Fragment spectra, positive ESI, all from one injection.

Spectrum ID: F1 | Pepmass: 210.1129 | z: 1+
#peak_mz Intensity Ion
69.070 39 C5H9+ (loss of C6H7NO3)
72.081 81 C4H10N+ (loss of C7H6O3)
73.029 33 C3H5O2+ (loss of C8H11NO)
73.065 21 C4H9O+ (loss of C7H7NO2)
87.044 21 C4H7O2+ (loss of C7H9NO)
95.061 36
96.045 337 C5H6NO+ (loss of C6H10O2)
97.048 24
97.065 16 C6H9O+ (loss of C5H7NO2)
105.034 61 C7H5O+ (loss of C4H11NO2)
120.081 22 C8H10N+ (loss of C3H6O3)
122.097 74 C8H12N+ (loss of C3H4O3)
138.092 47 C8H12NO+ (loss of C3H4O2)
139.124 29
149.060 132 C9H9O2+ (loss of C2H7NO)
150.092 26 C9H12NO+ (loss of C2H4O2)
152.035 31 C7H6NO3+ (loss of C4H10)
155.118 23
167.118 24
192.103 24 C11H14NO2+ (loss of H2O)
194.082 23 C10H12NO3+ (loss of CH4)
210.113 999 precursor
//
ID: Composition C11H16NO3+; not identified further. (p = 0.98). Observed at 103 s.

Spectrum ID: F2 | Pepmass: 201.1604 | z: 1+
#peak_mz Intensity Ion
71.050 56 C4H7O+ (loss of C6H14N2O)
72.081 223 C4H10N+ (loss of C6H11NO2)
86.097 335 C5H12N+ (loss of C5H9NO2)
95.086 88 C7H11+ (loss of C3H10N2O2)
99.044 101 C5H7O2+ (loss of C5H14N2)
113.107 68 C6H13N2+ (loss of C4H8O2)
114.092 999 C6H12NO+ (loss of C4H9NO)
115.095 84
123.081 72 C8H11O+ (loss of C2H10N2O)
125.060 63
128.107 298 C7H14NO+ (loss of C3H7NO)
131.118 985 C6H15N2O+ (loss of C4H6O)
131.975 123
132.122 59
137.097 58 C9H13O+ (loss of CH8N2O)
142.123 336 C8H16NO+ (loss of C2H5NO)
145.134 358 C7H17N2O+ (loss of C3H4O)
155.107 60 C9H15O2+ (loss of CH6N2)
159.149 260 C8H19N2O+ (loss of C2H2O)
165.091 61
167.107 54
201.160 273 precursor
//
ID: Ion C10H21N2O2+, likely [M+H]+ of C10H20N2O2; structure open. (p = 0.96). Observed at 89 s.

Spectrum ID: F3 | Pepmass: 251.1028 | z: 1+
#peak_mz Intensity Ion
72.081 62 C4H10N+ (loss of C8H5NO4)
88.090 42
91.054 59 C7H7+ (loss of C5H8N2O4)
102.128 42
138.097 52
161.071 52 C9H9N2O+ (loss of C3H6O3)
163.087 62 C9H11N2O+ (loss of C3H4O3)
164.070 44 C9H10NO2+ (loss of C3H5NO2)
173.072 115 C10H9N2O+ (loss of C2H6O3)
174.055 54 C10H8NO2+ (loss of C2H7NO2)
176.107 45 C11H14NO+ (loss of CHNO3)
190.097 43
191.082 278 C10H11N2O2+ (loss of C2H4O2)
192.066 63 C10H10NO3+ (loss of C2H5NO)
205.097 244 C11H13N2O2+ (loss of CH2O2)
207.077 347 C10H11N2O3+ (loss of C2H4O)
233.092 999 C12H13N2O3+ (loss of H2O)
234.096 176
251.103 951 precursor
//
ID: Composition C12H15N2O4+; not identified further. (p = 0.99). Observed at 105 s.

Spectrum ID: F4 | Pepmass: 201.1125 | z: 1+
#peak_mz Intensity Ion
71.049 113 C4H7O+ (loss of C6H10O3)
81.070 293 C6H9+ (loss of C4H8O4)
83.086 97 C6H11+ (loss of C4H6O4)
86.097 104
93.070 121 C7H9+ (loss of C3H8O4)
95.049 104 C6H7O+ (loss of C4H10O3)
95.086 315 C7H11+ (loss of C3H6O4)
97.065 148 C6H9O+ (loss of C4H8O3)
99.044 999 C5H7O2+ (loss of C5H10O2)
109.065 183 C7H9O+ (loss of C3H8O3)
109.101 139 C8H13+ (loss of C2H4O4)
119.086 123 C9H11+ (loss of CH6O4)
123.081 320 C8H11O+ (loss of C2H6O3)
125.060 174 C7H9O2+ (loss of C3H8O2)
127.076 221 C7H11O2+ (loss of C3H6O2)
131.975 188
137.096 310 C9H13O+ (loss of CH2O2 + H2O)
141.091 371 C8H13O2+ (loss of C2H4O2)
147.081 110 C10H11O+ (loss of 3 H2O)
155.107 366 C9H15O2+ (loss of CH2O2)
165.091 504 C10H13O2+ (loss of 2 H2O)
183.102 690 C10H15O3+ (loss of H2O)
//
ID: Precursor ion composition C10H17O4+; no structure assigned. Observed at 121 s.

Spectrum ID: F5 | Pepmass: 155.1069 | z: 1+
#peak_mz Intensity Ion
67.055 158 C5H7+ (loss of C4H8O2)
71.049 193 C4H7O+ (loss of C5H8O)
72.937 94
79.055 97 C6H7+ (loss of C3H8O2)
81.070 417 C6H9+ (loss of C3H6O2)
83.049 134 C5H7O+ (loss of C4H8O)
85.029 82 C4H5O2+ (loss of C5H10)
85.065 170 C5H9O+ (loss of C4H6O)
91.054 94 C7H7+ (loss of C2H8O2)
93.070 243 C7H9+ (loss of C2H6O2)
95.049 241 C6H7O+ (loss of C3H8O)
95.086 647 C7H11+ (loss of C2H4O2)
97.065 969 C6H9O+ (loss of C3H6O)
99.044 594 C5H7O2+ (loss of C4H8)
109.065 373 C7H9O+ (loss of C2H6O)
109.101 201 C8H13+ (loss of CH2O2)
111.044 391 C6H7O2+ (loss of C3H8)
111.081 113 C7H11O+ (loss of C2H4O)
113.964 222
137.060 145
137.097 244 C9H13O+ (loss of H2O)
155.107 999 precursor
//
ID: Composition C9H15O2+; not identified further. (p = 1.00). Observed at 97 s.

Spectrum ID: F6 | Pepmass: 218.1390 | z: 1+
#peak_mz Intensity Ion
99.044 257 C5H7O2+ (loss of C5H13NO2)
123.081 62 C8H11O+ (loss of C2H9NO3)
127.076 66 C7H11O2+ (loss of C3H9NO2)
137.096 52 C9H13O+ (loss of CH7NO3)
155.107 122 C9H15O2+ (loss of CH5NO2)
165.091 247 C10H13O2+ (loss of 2 H2O + NH3)
183.102 999 C10H15O3+ (loss of H2O + NH3)
184.105 119
//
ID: Ion C10H20NO4+, likely [M+NH4]+ of C10H16O4; structure open. (p = 0.99). Observed at 102 s.
Possible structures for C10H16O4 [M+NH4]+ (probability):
- 6,9-dioxo-decanoic acid, CC(=O)CCC(=O)CCCCC(=O)O 0.18
- not listed 0.82

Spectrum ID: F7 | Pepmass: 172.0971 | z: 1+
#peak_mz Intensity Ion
67.055 256 C5H7+ (loss of C3H7NO3)
70.066 775
81.070 766 C6H9+ (loss of C2H5NO3)
84.960 210
95.049 999 C6H7O+ (loss of C2H7NO2)
97.065 343 C6H9O+ (loss of C2H5NO2)
100.112 264
109.065 893 C7H9O+ (loss of CH5NO2)
111.044 340 C6H7O2+ (loss of C2H7NO)
111.081 293 C7H11O+ (loss of CH3NO2)
116.071 724
126.092 571
127.076 516 C7H11O2+ (loss of CH3NO)
130.066 205
130.967 369
137.060 952 C8H9O2+ (loss of H2O + NH3)
148.977 431
154.087 184 C8H12NO2+ (loss of H2O)
155.071 336 C8H11O3+ (loss of NH3)
155.107 167
156.102 210
172.097 299 precursor
//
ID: Composition C8H14NO3+; not identified further. (p = 1.00). Observed at 90 s.

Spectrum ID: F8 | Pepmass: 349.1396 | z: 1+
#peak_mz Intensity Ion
70.066 172 C4H8N+
72.081 159 C4H10N+
84.081 157 C5H10N+
85.029 151 C4H5O2+
137.060 149 C8H9O2+
144.081 147 C10H10N+
156.081 118 C11H10N+ (loss of C6H11NO6)
185.082 301 C9H13O4+ (loss of C8H8N2O2)
186.085 224
188.071 142 C11H10NO2+ (loss of C6H11NO4)
202.087 301 C12H12NO2+ (loss of C5H9NO4)
206.118 787 C12H16NO2+ (loss of C5H5NO4)
210.092 129 C14H12NO+ (loss of C3H9NO5)
229.097 207 C13H13N2O2+ (loss of C4H8O4)
258.113 160 C15H16NO3+ (loss of C2H5NO3)
276.123 145 C15H18NO4+ (loss of C2H3NO2)
295.165 163
314.103 149 C17H16NO5+ (loss of H2O + NH3)
331.129 999 C17H19N2O5+ (loss of H2O)
332.113 418 C17H18NO6+ (loss of NH3)
332.133 192
349.140 467 precursor
//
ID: Ion C17H21N2O6+, likely [M+H]+ of C17H20N2O6; structure open. (p = 0.88). Observed at 131 s.

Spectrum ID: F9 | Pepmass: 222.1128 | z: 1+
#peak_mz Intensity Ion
58.066 498 C3H8N+ (loss of C9H8O3)
59.073 69
73.029 63 C3H5O2+ (loss of C9H11NO)
91.054 151 C7H7+ (loss of C5H9NO3)
93.070 95 C7H9+ (loss of C5H7NO3)
119.049 484 C8H7O+ (loss of C4H9NO2)
120.053 64
121.065 52 C8H9O+ (loss of C4H7NO2)
135.045 145 C8H7O2+ (loss of C4H9NO)
136.076 323 C8H10NO+ (loss of C4H6O2)
141.959 92
150.091 57 C9H12NO+ (loss of C3H4O2)
155.975 74
163.039 114 C9H7O3+ (loss of C3H9N)
165.055 226 C9H9O3+ (loss of C3H7N)
177.957 55
178.087 92 C10H12NO2+ (loss of C2H4O)
178.123 444 C11H16NO+ (loss of CO2)
179.127 53
182.082 65 C9H12NO3+ (loss of C3H4)
200.973 69
222.113 999 precursor
//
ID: Composition C12H16NO3+; not identified further. (p = 1.00). Observed at 80 s.

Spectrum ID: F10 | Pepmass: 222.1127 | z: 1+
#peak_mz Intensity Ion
58.066 496 C3H8N+ (loss of C9H8O3)
59.073 57
79.054 42 C6H7+ (loss of C6H9NO3)
91.054 164 C7H7+ (loss of C5H9NO3)
93.070 113 C7H9+ (loss of C5H7NO3)
99.044 45 C5H7O2+ (loss of C7H9NO)
113.964 52
119.049 494 C8H7O+ (loss of C4H9NO2)
121.065 118 C8H9O+ (loss of C4H7NO2)
123.081 49 C8H11O+ (loss of C4H5NO2)
135.044 105 C8H7O2+ (loss of C4H9NO)
141.959 54
155.975 58
159.969 52
163.039 128 C9H7O3+ (loss of C3H9N)
163.123 141
165.055 104 C9H9O3+ (loss of C3H7N)
178.123 484 C11H16NO+ (loss of CO2)
200.973 41
204.066 64
205.123 40
222.113 999 precursor
//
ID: Composition C12H16NO3+; not identified further. (p = 1.00). Observed at 118 s.

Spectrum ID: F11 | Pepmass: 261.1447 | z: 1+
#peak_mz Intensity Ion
84.045 326 C4H6NO+ (loss of C7H15NO4)
86.097 999 C5H12N+ (loss of C6H9NO5)
87.100 53
130.050 148 C5H8NO3+ (loss of C6H13NO2)
132.102 778 C6H14NO2+ (loss of C5H7NO3)
133.106 50
198.113 132 C10H16NO3+ (loss of CH5NO2)
244.118 144 C11H18NO5+ (loss of NH3)
261.144 198 precursor
//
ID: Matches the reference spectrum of gamma-Glutamylleucine. Formula C11H20N2O5, ion [M+H]+, structure CC(C)CC(N=C(O)CCC(N)C(=O)O)C(=O)O. No standard was run, so an isomer is possible. Observed at 75 s.

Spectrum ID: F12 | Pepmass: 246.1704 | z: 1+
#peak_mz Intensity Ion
86.097 434
95.049 999 C6H7O+ (loss of C6H17NO3)
95.086 51 C7H11+ (loss of C5H13NO4)
96.053 60
99.044 355 C5H7O2+ (loss of C7H17NO2)
109.065 144 C7H9O+ (loss of C5H15NO3)
132.029 67
135.081 79 C9H11O+ (loss of C3H13NO3)
151.112 132 C10H15O+ (loss of C2H9NO3)
153.091 892 C9H13O2+ (loss of C3H11NO2)
154.095 78
169.123 168 C10H17O2+ (loss of C2H7NO2)
193.086 53
193.123 47 C12H17O2+ (loss of 2 H2O + NH3)
211.097 63
211.133 334 C12H19O3+ (loss of H2O + NH3)
//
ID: Composition C12H24NO4+; not identified further. (p = 1.00). Observed at 128 s.

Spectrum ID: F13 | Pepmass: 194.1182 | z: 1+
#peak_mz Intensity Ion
58.066 169 C3H8N+ (loss of C8H8O2)
73.029 59 C3H5O2+ (loss of C8H11N)
89.060 298
91.892 34
93.070 38 C7H9+ (loss of C4H7NO2)
105.070 54 C8H9+ (loss of C3H7NO2)
107.086 109 C8H11+ (loss of C3H5NO2)
109.065 30 C7H9O+ (loss of C4H7NO)
109.959 55
121.101 84 C9H13+ (loss of C2H3NO2)
125.965 29
131.086 41 C10H11+ (loss of CH5NO2)
133.086 65
135.044 406 C8H7O2+ (loss of C3H9N)
135.081 94 C9H11O+ (loss of C2H5NO)
135.117 39 C10H15+ (loss of CHNO2)
136.048 40
149.097 150 C10H13O+ (loss of CH3NO)
150.092 37 C9H12NO+ (loss of C2H4O)
170.974 42
177.091 65 C11H13O2+ (loss of NH3)
194.118 999 precursor
//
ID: Composition C11H16NO2+; not identified further. (p = 0.96). Observed at 98 s.

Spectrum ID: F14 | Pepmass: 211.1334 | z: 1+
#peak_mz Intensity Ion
71.050 116 C4H7O+ (loss of C8H12O2)
93.070 63 C7H9+ (loss of C5H10O3)
95.049 513 C6H7O+ (loss of C6H12O2)
99.044 999 C5H7O2+ (loss of C7H12O)
100.048 46
109.065 244 C7H9O+ (loss of C5H10O2)
133.102 67 C10H13+ (loss of C2H6O3)
135.081 132 C9H11O+ (loss of C3H8O2)
151.112 110 C10H15O+ (loss of C2H4O2)
153.091 132 C9H13O2+ (loss of C3H6O)
169.123 264 C10H17O2+ (loss of C2H2O)
193.134 41
211.133 53 precursor
//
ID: Composition C12H19O3+; not identified further. (p = 1.00). Observed at 128 s.

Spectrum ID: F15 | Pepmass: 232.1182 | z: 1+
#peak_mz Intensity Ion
69.070 76 C5H9+ (loss of C5H9NO5)
72.081 72
74.060 52
86.097 64
95.049 85 C6H7O+ (loss of C4H11NO4)
97.065 227 C6H9O+ (loss of C4H9NO4)
99.044 999 C5H7O2+ (loss of C5H11NO3)
100.048 48
101.024 93 C4H5O3+ (loss of C6H13NO2)
102.055 53
107.086 49 C8H11+ (loss of C2H7NO5)
114.092 74
115.076 249 C6H11O2+ (loss of C4H7NO3)
137.060 60 C8H9O2+ (loss of C2H9NO3)
148.061 54
151.076 209 C9H11O2+ (loss of CH7NO3)
161.096 45
169.086 65 C9H13O3+ (loss of CH5NO2)
179.070 174 C10H11O3+ (loss of 2 H2O + NH3)
197.081 241 C10H13O4+ (loss of H2O + NH3)
215.092 216 C10H15O5+ (loss of NH3)
232.118 57 precursor
//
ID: Composition C10H18NO5+; not identified further. (p = 1.00). Observed at 108 s.

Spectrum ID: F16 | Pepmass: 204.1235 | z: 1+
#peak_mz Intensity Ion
79.054 59 C6H7+ (loss of C3H11NO4)
81.070 121 C6H9+ (loss of C3H9NO4)
95.086 160 C7H11+ (loss of C2H7NO4)
105.070 80 C8H9+ (loss of CH9NO4)
109.065 95 C7H9O+ (loss of C2H9NO3)
123.081 999 C8H11O+ (loss of CH7NO3)
124.084 87
141.091 265 C8H13O2+ (loss of CH5NO2)
151.076 883 C9H11O2+ (loss of 2 H2O + NH3)
152.079 84
169.086 757 C9H13O3+ (loss of H2O + NH3)
170.090 79
187.097 846 C9H15O4+ (loss of NH3)
188.100 83
//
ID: Composition C9H18NO4+; not identified further. (p = 1.00). Observed at 138 s.

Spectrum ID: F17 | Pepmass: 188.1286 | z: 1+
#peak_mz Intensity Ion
57.070 168 C4H9+ (loss of C5H9NO3)
71.049 250 C4H7O+ (loss of C5H11NO2)
79.054 158 C6H7+ (loss of C3H11NO3)
81.070 240 C6H9+ (loss of C3H9NO3)
85.065 203 C5H9O+ (loss of C4H9NO2)
86.060 449 C4H8NO+ (loss of C5H10O2)
93.070 141 C7H9+ (loss of C2H9NO3)
95.086 358 C7H11+ (loss of C2H7NO3)
104.071 302 C4H10NO2+ (loss of C5H8O)
107.086 175 C8H11+ (loss of CH7NO3)
110.097 210 C7H12N+ (loss of C2H6O3)
111.081 145 C7H11O+ (loss of C2H7NO2)
123.081 999 C8H11O+ (loss of CH7NO2)
124.084 253
125.096 148 C8H13O+ (loss of CH5NO2)
138.092 508 C8H12NO+ (loss of CH6O2)
141.091 120 C8H13O2+ (loss of CH5NO)
151.076 410
153.091 240 C9H13O2+ (loss of H2O + NH3)
156.102 160 C8H14NO2+ (loss of CH4O)
169.086 137
170.118 523 C9H16NO2+ (loss of H2O)
//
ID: Composition C9H18NO3+; not identified further. (p = 0.99). Observed at 141 s.

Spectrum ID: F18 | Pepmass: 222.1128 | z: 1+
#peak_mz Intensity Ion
58.066 517 C3H8N+ (loss of C9H8O3)
59.073 50
91.054 192 C7H7+ (loss of C5H9NO3)
93.070 95 C7H9+ (loss of C5H7NO3)
113.964 76
119.049 583 C8H7O+ (loss of C4H9NO2)
119.086 40 C9H11+ (loss of C3H5NO3)
121.065 82 C8H9O+ (loss of C4H7NO2)
135.044 149 C8H7O2+ (loss of C4H9NO)
137.024 86 C7H5O3+ (loss of C5H11N)
141.959 86
155.975 65
156.983 42
163.039 220 C9H7O3+ (loss of C3H9N)
163.076 50 C10H11O2+ (loss of C2H5NO)
165.055 144 C9H9O3+ (loss of C3H7N)
168.110 51
177.957 46
178.123 525 C11H16NO+ (loss of CO2)
179.126 62
200.973 69
222.113 999 precursor
//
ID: Composition C12H16NO3+; not identified further. (p = 1.00). Observed at 91 s.

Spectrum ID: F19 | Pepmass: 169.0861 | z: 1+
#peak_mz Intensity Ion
81.070 489 C6H9+ (loss of C3H4O3)
84.960 119
89.060 182 C4H9O2+ (loss of C5H4O)
93.070 132 C7H9+ (loss of C2H4O3)
95.049 184 C6H7O+ (loss of C3H6O2)
95.086 243 C7H11+ (loss of C2H2O3)
97.065 129 C6H9O+ (loss of C3H4O2)
107.086 201 C8H11+ (loss of CH2O3)
109.029 181 C6H5O2+ (loss of C3H8O)
109.065 999 C7H9O+ (loss of C2H4O2)
111.044 438 C6H7O2+ (loss of C3H6O)
123.081 575 C8H11O+ (loss of CH2O2)
124.076 183
128.020 285
141.055 330 C7H9O3+ (loss of C2H4)
141.092 225 C8H13O2+ (loss of CO)
146.030 196
151.076 119 C9H11O2+ (loss of H2O)
151.087 127
152.071 209
155.034 147
169.086 156 precursor
//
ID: Composition C9H13O3+; not identified further. (p = 1.00). Observed at 106 s.

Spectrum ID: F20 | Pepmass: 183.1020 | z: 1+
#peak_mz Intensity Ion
71.049 144 C4H7O+ (loss of C6H8O2)
81.070 112 C6H9+ (loss of C4H6O3)
93.070 312 C7H9+ (loss of C3H6O3)
95.086 264 C7H11+ (loss of C3H4O3)
97.065 326 C6H9O+ (loss of C4H6O2)
99.044 999 C5H7O2+ (loss of C5H8O)
100.047 59
109.101 110 C8H13+ (loss of C2H2O3)
113.964 245
119.086 141 C9H11+ (loss of CH2O2 + H2O)
123.081 474 C8H11O+ (loss of C2H4O2)
125.060 758 C7H9O2+ (loss of C3H6O)
126.063 51
127.076 187 C7H11O2+ (loss of C3H4O)
137.096 484 C9H13O+ (loss of CH2O2)
141.091 131 C8H13O2+ (loss of C2H2O)
141.959 67
147.081 175 C10H11O+ (loss of 2 H2O)
155.107 251 C9H15O2+ (loss of CO)
165.091 665 C10H13O2+ (loss of H2O)
166.095 79
183.102 546 precursor
//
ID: Composition C10H15O3+; not identified further. (p = 1.00). Observed at 110 s.

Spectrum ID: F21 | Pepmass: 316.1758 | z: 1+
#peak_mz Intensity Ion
60.081 140 C3H10N+
70.066 107 C4H8N+
84.081 88 C5H10N+
85.029 999 C4H5O2+
87.044 722 C4H7O2+
107.049 116 C7H7O+
109.065 209 C7H9O+
116.071 153 C5H10NO2+
121.065 202 C8H9O+ (loss of C7H17NO5)
137.060 518 C8H9O2+ (loss of C7H17NO4)
149.060 203 C9H9O2+ (loss of C6H17NO4)
150.063 79
155.070 283 C8H11O3+ (loss of C7H15NO3)
173.081 82 C8H13O4+ (loss of C7H13NO2)
174.112 77 C8H16NO3+ (loss of C7H10O3)
175.097 122 C8H15O4+ (loss of C7H11NO2)
188.069 105
239.092 125 C12H15O5+ (loss of C3H11NO)
257.103 133 C12H17O6+ (loss of C3H9N)
263.128 115 C15H19O4+ (loss of 2 H2O + NH3)
281.139 91 C15H21O5+ (loss of H2O + NH3)
316.176 729 precursor
//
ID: Lipid: CAR 8:2;O2 (C15H25NO6, [M+H]+). Observed at 112 s.

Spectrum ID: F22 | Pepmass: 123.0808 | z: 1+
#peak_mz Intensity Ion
55.055 27 C4H7+ (loss of C4H4O)
67.055 149 C5H7+ (loss of C3H4O)
68.058 14
79.018 18 C5H3O+ (loss of C3H8)
79.054 152 C6H7+ (loss of C2H4O)
80.050 83
81.070 197 C6H9+ (loss of C2H2O)
93.070 42 C7H9+ (loss of CH2O)
95.049 49 C6H7O+ (loss of C2H4)
95.060 37
95.086 338 C7H11+ (loss of CO)
96.045 159
96.081 56
96.089 25
97.065 25 C6H9O+ (loss of C2H2)
105.070 95 C8H9+ (loss of H2O)
106.065 16
107.061 27
112.040 51
123.081 999 precursor
//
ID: Composition C8H11O+; not identified further. (p = 0.99). Observed at 74 s.

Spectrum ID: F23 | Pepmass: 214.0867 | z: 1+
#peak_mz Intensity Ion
99.044 42 C5H7O2+ (loss of C8H5N)
154.065 370 C11H8N+ (loss of C2H4O2)
155.068 50
168.081 999 C12H10N+ (loss of CH2O2)
169.076 100
169.084 123
170.097 54 C12H12N+ (loss of CO2)
172.076 54 C11H10NO+ (loss of C2H2O)
196.076 108 C13H10NO+ (loss of H2O)
214.087 260 precursor
//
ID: Composition C13H12NO2+; not identified further. (p = 1.00). Observed at 132 s.

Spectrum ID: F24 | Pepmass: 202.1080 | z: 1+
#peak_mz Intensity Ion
85.029 97 C4H5O2+ (loss of C5H11NO2)
86.097 125
95.086 94 C7H11+ (loss of C2H5NO4)
97.065 71 C6H9O+ (loss of C3H7NO3)
107.049 84 C7H7O+ (loss of C2H9NO3)
109.065 100 C7H9O+ (loss of C2H7NO3)
113.060 114 C6H9O2+ (loss of C3H7NO2)
121.065 238 C8H9O+ (loss of CH7NO3)
123.081 105 C8H11O+ (loss of CH5NO3)
125.060 425 C7H9O2+ (loss of C2H7NO2)
132.102 98
139.076 223 C8H11O2+ (loss of CH5NO2)
141.091 70 C8H13O2+ (loss of CH3NO2)
149.060 412 C9H9O2+ (loss of 2 H2O + NH3)
151.076 83
155.070 74 C8H11O3+ (loss of CH5NO)
156.102 76 C8H14NO2+ (loss of CH2O2)
167.071 510 C9H11O3+ (loss of H2O + NH3)
169.086 81
185.081 999 C9H13O4+ (loss of NH3)
186.085 72
202.107 144 precursor
//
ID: Composition C9H16NO4+; not identified further. (p = 0.99). Observed at 73 s.

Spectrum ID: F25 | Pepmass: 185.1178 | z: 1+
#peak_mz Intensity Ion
79.054 129 C6H7+ (loss of C4H10O3)
81.070 188 C6H9+ (loss of C4H8O3)
84.960 149
85.065 999 C5H9O+ (loss of C5H8O2)
86.068 73
93.070 102 C7H9+ (loss of C3H8O3)
95.086 104 C7H11+ (loss of C3H6O3)
97.101 144 C7H13+ (loss of C3H4O3)
107.086 509 C8H11+ (loss of C2H6O3)
109.065 629 C7H9O+ (loss of C3H8O2)
114.957 60
117.980 95
121.101 243 C9H13+ (loss of CH2O2 + H2O)
123.081 180 C8H11O+ (loss of C2H6O2)
125.096 308 C8H13O+ (loss of C2H4O2)
126.055 64
131.086 229 C10H11+ (loss of 3 H2O)
139.112 94 C9H15O+ (loss of CH2O2)
149.096 293 C10H13O+ (loss of 2 H2O)
153.055 66
167.107 596 C10H15O2+ (loss of H2O)
168.110 68
//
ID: Ion C10H17O3+, likely [M+H]+ of C10H16O3; structure open. (p = 0.89). Observed at 93 s.
Possible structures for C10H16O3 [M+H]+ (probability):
- 3-isopropenyl-6-oxoheptanoic acid, C=C(C)C(CCC(C)=O)CC(=O)O 0.14
- not listed 0.86

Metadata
Organism or sample type: Homo sapiens
Mass spectrometer: Q Exactive
Study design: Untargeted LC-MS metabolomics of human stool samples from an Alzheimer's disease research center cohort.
Material: stool
Title: U19 Stanford ADRC Samples
